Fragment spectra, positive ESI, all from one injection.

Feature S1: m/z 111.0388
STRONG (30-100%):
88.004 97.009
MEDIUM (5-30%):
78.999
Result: Unassigned. Elutes at 350 s.

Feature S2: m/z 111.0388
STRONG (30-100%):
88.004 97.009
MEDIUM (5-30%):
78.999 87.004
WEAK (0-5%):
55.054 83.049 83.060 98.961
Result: Unknown. Elutes at 361 s.

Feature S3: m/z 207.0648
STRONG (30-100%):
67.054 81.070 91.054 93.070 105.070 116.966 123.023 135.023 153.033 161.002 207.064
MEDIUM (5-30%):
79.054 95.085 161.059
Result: Composition C11H11O4+; not identified further. Elutes at 412 s.
Annotated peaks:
- 67.054: C5H7+
- 79.054: C6H7+
- 91.054: C7H7+
- 93.070: C7H9+
- 105.070: C8H9+
- 161.059: C10H9O2+ (loss of CH2O2)
- 207.064: C11H11O4+ (precursor)

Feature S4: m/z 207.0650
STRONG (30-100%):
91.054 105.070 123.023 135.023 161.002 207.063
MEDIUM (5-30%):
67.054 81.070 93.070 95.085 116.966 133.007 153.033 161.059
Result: Composition C11H11O4+; not identified further. Elutes at 434 s.
Annotated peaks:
- 67.054: C5H7+
- 91.054: C7H7+
- 93.070: C7H9+
- 105.070: C8H9+
- 161.059: C10H9O2+ (loss of CH2O2)
- 207.063: C11H11O4+ (precursor)

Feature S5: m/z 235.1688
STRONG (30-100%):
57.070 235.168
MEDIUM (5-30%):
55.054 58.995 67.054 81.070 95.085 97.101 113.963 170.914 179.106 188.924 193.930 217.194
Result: Composition C15H23O2+; not identified further. Elutes at 437 s.
Annotated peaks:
- 55.054: C4H7+
- 57.070: C4H9+
- 67.054: C5H7+
- 81.070: C6H9+
- 95.085: C7H11+
- 97.101: C7H13+
- 179.106: C11H15O2+ (loss of C4H8)
- 235.168: C15H23O2+ (precursor)

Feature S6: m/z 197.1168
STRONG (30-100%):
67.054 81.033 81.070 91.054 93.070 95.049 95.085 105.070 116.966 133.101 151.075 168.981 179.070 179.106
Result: Level 4: C11H17O3+. Elutes at 450 s.
Annotated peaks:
- 67.054: C5H7+
- 81.033: C5H5O+
- 81.070: C6H9+
- 91.054: C7H7+
- 93.070: C7H9+
- 95.049: C6H7O+
- 95.085: C7H11+
- 105.070: C8H9+ (loss of C3H8O3)
- 133.101: C10H13+ (loss of CH2O2 + H2O)
- 151.075: C9H11O2+ (loss of C2H6O)
- 179.106: C11H15O2+ (loss of H2O)

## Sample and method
Organism: Mus musculus
Acquired on: Q Exactive
Method: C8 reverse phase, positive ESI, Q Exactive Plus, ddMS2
Material: stomach tissue
Title: Mice GIMap Stomach Positive
Accession: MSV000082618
